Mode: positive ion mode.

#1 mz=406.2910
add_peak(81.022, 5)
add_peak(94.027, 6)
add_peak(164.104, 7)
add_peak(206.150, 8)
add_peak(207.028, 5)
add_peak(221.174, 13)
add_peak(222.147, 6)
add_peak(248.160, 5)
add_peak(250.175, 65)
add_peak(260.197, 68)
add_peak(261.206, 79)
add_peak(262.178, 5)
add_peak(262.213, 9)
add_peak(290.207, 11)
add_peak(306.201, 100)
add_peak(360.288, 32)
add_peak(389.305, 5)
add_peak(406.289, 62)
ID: Not annotated. RT = 159 s

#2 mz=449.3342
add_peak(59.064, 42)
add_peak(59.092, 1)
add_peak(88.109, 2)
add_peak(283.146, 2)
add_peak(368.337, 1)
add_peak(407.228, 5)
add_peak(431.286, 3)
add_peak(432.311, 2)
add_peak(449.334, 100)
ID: No annotation. RT = 167 s

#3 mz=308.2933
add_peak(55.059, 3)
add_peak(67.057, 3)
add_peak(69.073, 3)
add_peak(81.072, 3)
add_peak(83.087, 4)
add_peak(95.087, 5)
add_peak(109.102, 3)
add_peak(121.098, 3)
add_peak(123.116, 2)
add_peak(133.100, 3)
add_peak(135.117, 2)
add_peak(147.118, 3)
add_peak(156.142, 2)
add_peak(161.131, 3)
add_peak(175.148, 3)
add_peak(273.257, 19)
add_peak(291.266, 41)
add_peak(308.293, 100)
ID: The ion is C20H38NO+. Estimated probability 0.99. RT = 169 s.
Assigned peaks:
- 109.102: C8H13+
- 123.116: C9H15+
- 133.100: C10H13+
- 135.117: C10H15+
- 147.118: C11H15+
- 161.131: C12H17+
- 273.257: C20H33+ loss of H2O + NH3
- 291.266: C20H35O+ loss of NH3
- 308.293: C20H38NO+ (precursor)

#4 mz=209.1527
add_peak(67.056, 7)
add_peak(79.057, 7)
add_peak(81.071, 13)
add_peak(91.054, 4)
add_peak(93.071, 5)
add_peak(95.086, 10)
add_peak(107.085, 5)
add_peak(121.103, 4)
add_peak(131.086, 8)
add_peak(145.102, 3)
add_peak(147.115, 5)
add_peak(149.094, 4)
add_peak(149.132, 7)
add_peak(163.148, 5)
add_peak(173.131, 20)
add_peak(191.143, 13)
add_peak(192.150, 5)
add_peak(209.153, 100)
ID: The ion is C13H21O2+. Estimated probability 1.00. RT = 177 s.
Assigned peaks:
- 81.071: C6H9+
- 91.054: C7H7+
- 95.086: C7H11+
- 107.085: C8H11+
- 131.086: C10H11+ loss of C3H10O2
- 149.132: C11H17+ loss of C2H4O2
- 163.148: C12H19+ loss of CH2O2
- 173.131: C13H17+ loss of 2 H2O
- 191.143: C13H19O+ loss of H2O
- 192.150: C13H20O+•
- 209.153: C13H21O2+ (precursor)

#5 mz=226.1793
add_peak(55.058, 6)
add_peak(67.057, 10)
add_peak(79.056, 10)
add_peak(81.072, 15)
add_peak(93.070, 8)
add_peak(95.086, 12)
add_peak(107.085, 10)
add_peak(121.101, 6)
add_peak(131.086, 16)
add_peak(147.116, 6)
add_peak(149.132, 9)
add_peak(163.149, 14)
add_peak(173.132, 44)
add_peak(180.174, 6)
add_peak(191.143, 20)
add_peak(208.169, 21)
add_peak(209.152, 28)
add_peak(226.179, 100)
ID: The ion is C13H24NO2+. Estimated probability 1.00. RT = 177 s.
Assigned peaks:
- 93.070: C7H9+
- 95.086: C7H11+
- 107.085: C8H11+
- 121.101: C9H13+
- 131.086: C10H11+ loss of C3H13NO2
- 147.116: C11H15+ loss of C2H9NO2
- 149.132: C11H17+ loss of C2H7NO2
- 163.149: C12H19+ loss of CH5NO2
- 173.132: C13H17+ loss of 2 H2O + NH3
- 180.174: C12H22N+ loss of CH2O2
- 191.143: C13H19O+ loss of H2O + NH3
- 208.169: C13H22NO+ loss of H2O
- 209.152: C13H21O2+ loss of NH3
- 226.179: C13H24NO2+ (precursor)

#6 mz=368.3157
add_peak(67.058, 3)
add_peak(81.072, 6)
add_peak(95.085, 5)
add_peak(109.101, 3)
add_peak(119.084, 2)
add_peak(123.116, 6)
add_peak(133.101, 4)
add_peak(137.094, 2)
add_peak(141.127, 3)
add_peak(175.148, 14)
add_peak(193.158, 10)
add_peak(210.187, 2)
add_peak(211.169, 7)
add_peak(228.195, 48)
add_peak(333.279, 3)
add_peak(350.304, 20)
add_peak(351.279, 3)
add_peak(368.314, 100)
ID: The ion is C22H42NO3+. Estimated probability 0.98. RT = 178 s.
Assigned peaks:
- 95.085: C7H11+
- 109.101: C8H13+
- 123.116: C9H15+
- 133.101: C10H13+
- 141.127: C9H17O+
- 175.148: C13H19+
- 193.158: C13H21O+
- 211.169: C13H23O2+
- 228.195: C13H26NO2+
- 333.279: C22H37O2+ loss of H2O + NH3
- 350.304: C22H40NO2+ loss of H2O
- 368.314: C22H42NO3+ (precursor)

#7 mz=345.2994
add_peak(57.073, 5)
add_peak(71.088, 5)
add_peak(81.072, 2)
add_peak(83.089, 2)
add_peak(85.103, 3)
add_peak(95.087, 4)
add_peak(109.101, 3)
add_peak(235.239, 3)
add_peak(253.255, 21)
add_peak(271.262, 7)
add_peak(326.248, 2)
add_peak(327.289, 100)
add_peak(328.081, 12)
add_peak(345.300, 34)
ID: The ion is C20H41O4+. This ion alone may not settle the call. Estimated probability 0.93. RT = 189 s.
Assigned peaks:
- 271.262: C17H35O2+ loss of C3H6O2
- 327.289: C20H39O3+ loss of H2O
- 345.300: C20H41O4+ (precursor)

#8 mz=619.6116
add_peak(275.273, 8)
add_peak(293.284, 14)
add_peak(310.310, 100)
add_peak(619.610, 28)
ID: The ion is C40H79N2O2+. Estimated probability 0.95. RT = 212 s.
Assigned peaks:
- 275.273: C20H35+
- 293.284: C20H37O+
- 310.310: C20H40NO+
- 619.610: C40H79N2O2+ (precursor)

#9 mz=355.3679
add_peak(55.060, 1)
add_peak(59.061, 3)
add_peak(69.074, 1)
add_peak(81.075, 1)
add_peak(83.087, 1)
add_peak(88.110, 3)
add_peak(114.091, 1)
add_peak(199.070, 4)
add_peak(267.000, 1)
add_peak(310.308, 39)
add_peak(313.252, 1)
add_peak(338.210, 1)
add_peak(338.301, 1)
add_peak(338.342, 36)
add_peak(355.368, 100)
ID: The ion is C22H47N2O+. Estimated probability 0.99. RT = 213 s.
Assigned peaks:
- 59.061: C2H7N2+
- 310.308: C20H40NO+ loss of C2H7N
- 338.342: C22H44NO+ loss of NH3
- 355.368: C22H47N2O+ (precursor)

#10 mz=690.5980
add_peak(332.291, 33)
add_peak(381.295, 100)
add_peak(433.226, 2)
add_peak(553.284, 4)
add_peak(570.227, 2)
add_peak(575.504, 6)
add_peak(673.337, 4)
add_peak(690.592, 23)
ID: The ion is C41H81NNaO5+. This ion alone may not settle the call. Estimated probability 0.96. RT = 219 s.
Assigned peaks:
- 332.291: C20H39NNaO+
- 381.295: C21H42NaO4+
- 690.592: C41H81NNaO5+ (precursor)

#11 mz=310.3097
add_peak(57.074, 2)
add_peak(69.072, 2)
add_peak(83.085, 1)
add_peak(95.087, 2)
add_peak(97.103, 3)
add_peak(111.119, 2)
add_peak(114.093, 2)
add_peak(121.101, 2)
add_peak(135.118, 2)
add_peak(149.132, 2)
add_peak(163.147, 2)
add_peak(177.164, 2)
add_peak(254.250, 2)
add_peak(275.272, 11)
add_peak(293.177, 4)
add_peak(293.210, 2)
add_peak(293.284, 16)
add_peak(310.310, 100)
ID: The ion is C20H40NO+. Estimated probability 0.99. RT = 222 s.
Assigned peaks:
- 83.085: C6H11+
- 121.101: C9H13+
- 149.132: C11H17+
- 275.272: C20H35+ loss of H2O + NH3
- 293.284: C20H37O+ loss of NH3
- 310.310: C20H40NO+ (precursor)

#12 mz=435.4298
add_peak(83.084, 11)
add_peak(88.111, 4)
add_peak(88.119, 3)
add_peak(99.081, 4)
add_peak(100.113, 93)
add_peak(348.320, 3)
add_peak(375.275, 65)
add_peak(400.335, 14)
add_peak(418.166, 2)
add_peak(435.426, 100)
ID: Unassigned. RT = 228 s

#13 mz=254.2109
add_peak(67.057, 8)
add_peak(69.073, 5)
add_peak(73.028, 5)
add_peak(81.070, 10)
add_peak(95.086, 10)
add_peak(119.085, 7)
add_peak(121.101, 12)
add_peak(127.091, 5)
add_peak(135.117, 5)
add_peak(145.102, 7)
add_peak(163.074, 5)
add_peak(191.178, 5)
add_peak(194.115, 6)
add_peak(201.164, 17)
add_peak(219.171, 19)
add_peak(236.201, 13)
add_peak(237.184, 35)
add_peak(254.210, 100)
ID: The ion is C15H28NO2+. Estimated probability 0.99. RT = 230 s.
Assigned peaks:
- 73.028: C3H5O2+
- 81.070: C6H9+
- 95.086: C7H11+
- 119.085: C9H11+
- 121.101: C9H13+
- 135.117: C10H15+
- 191.178: C14H23+ loss of CH5NO2
- 201.164: C15H21+ loss of 2 H2O + NH3
- 236.201: C15H26NO+ loss of H2O
- 237.184: C15H25O2+ loss of NH3
- 254.210: C15H28NO2+ (precursor)

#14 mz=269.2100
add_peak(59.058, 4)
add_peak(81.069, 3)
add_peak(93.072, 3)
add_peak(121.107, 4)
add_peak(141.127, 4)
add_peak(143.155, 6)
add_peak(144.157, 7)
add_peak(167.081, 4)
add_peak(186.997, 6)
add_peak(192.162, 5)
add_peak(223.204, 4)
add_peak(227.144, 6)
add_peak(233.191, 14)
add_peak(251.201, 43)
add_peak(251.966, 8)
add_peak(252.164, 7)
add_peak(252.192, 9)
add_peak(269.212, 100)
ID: The ion is C16H29O3+. Estimated probability 0.97. RT = 240 s.
Assigned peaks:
- 81.069: C6H9+
- 141.127: C9H17O+
- 223.204: C15H27O+ loss of CH2O2
- 233.191: C16H25O+ loss of 2 H2O
- 251.201: C16H27O2+ loss of H2O
- 269.212: C16H29O3+ (precursor)

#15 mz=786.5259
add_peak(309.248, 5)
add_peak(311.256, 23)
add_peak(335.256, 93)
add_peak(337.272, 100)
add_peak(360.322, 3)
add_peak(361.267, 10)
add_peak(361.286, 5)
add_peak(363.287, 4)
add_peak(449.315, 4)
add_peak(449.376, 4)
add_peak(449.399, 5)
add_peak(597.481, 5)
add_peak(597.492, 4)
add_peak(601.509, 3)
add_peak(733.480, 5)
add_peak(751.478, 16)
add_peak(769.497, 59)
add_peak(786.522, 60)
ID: Best ion formula, uncertain: C42H77NO10P+. RT = 265 s.
Assigned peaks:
- 311.256: C19H35O3+
- 335.256: C21H35O3+
- 337.272: C21H37O3+
- 361.286: C20H42O3P+
- 363.287: C23H39O3+
- 449.315: C27H46O3P+
- 449.399: C29H53O3+
- 733.480: C42H70O8P+ loss of 2 H2O + NH3
- 769.497: C42H74O10P+ loss of NH3
- 786.522: C42H77NO10P+ (precursor)

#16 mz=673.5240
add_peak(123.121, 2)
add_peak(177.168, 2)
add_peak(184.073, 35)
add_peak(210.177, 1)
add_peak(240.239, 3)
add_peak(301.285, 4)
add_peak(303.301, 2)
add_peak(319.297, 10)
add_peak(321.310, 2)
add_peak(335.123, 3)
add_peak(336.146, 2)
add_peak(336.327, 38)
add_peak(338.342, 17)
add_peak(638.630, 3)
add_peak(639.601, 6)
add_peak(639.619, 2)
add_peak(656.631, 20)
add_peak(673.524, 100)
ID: Fragments are those of a sphingomyelin. Mass fits SM 32:2;O2, C37H73N2O6P, as [M+H]+. Only the total of carbons and double bonds is known. RT = 267 s.
Assigned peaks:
- 184.073: C5H15NO4P+
- 301.285: C17H37N2O2+
- 303.301: C17H39N2O2+
- 319.297: C17H39N2O3+
- 336.327: C22H42NO+
- 338.342: C22H44NO+
- 673.524: C37H74N2O6P+ (precursor)

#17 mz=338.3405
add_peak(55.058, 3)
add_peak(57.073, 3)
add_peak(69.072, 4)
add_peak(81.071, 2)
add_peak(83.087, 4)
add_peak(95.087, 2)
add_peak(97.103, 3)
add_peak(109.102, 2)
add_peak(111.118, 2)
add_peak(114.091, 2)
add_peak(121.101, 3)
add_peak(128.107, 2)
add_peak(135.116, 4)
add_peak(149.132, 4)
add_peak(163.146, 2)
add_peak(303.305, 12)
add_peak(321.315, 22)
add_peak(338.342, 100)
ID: The ion is C22H44NO+. Estimated probability 1.00. RT = 279 s.
Assigned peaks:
- 81.071: C6H9+
- 111.118: C8H15+
- 114.091: C6H12NO+
- 121.101: C9H13+
- 128.107: C7H14NO+
- 135.116: C10H15+
- 149.132: C11H17+
- 303.305: C22H39+ loss of H2O + NH3
- 321.315: C22H41O+ loss of NH3
- 338.342: C22H44NO+ (precursor)

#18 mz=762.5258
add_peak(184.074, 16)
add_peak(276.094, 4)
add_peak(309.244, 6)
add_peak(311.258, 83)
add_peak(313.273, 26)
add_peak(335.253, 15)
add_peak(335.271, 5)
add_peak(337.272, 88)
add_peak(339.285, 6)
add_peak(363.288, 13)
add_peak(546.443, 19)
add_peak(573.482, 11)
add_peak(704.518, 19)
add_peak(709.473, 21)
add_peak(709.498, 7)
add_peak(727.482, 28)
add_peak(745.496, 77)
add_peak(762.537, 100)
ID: The ion is C40H77NO10P+. Estimated probability 0.98. RT = 286 s.
Assigned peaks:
- 184.074: C5H15NO4P+
- 311.258: C19H35O3+
- 313.273: C19H37O3+
- 337.272: C21H37O3+
- 363.288: C23H39O3+
- 704.518: C38H75NO8P+ loss of C2H2O2
- 709.498: C37H74O10P+ loss of C3H3N
- 745.496: C40H74O10P+ loss of NH3

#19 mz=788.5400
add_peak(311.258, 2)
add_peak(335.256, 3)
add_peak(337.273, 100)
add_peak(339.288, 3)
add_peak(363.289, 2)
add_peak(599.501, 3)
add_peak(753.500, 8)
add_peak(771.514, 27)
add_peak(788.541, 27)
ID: C42H79NO10P+; most likely C42H75O10P as [M+NH4]+. No structure assigned. Likely class: Glycerophospholipids. Estimated probability 0.97. RT = 288 s.
Assigned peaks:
- 337.273: C21H37O3+
- 771.514: C42H76O10P+ loss of NH3
- 788.541: C42H79NO10P+ (precursor)

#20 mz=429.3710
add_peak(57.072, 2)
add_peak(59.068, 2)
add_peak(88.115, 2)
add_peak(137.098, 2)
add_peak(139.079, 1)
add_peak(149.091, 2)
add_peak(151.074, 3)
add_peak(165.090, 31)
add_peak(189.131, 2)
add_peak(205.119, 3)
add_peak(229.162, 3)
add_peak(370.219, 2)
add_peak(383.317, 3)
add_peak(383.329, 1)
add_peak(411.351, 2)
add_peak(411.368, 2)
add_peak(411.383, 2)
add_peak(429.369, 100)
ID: The ion is C29H49O2+. Estimated probability 0.97. RT = 292 s.
Assigned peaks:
- 151.074: C9H11O2+
- 165.090: C10H13O2+
- 383.329: C27H43O+ loss of C2H6O
- 429.369: C29H49O2+ (precursor)

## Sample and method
Source: Homo sapiens
Run details: material: cultured cells; strain: GSC 8-11; genotype: ACADM knockdown (shACADM4)
Title: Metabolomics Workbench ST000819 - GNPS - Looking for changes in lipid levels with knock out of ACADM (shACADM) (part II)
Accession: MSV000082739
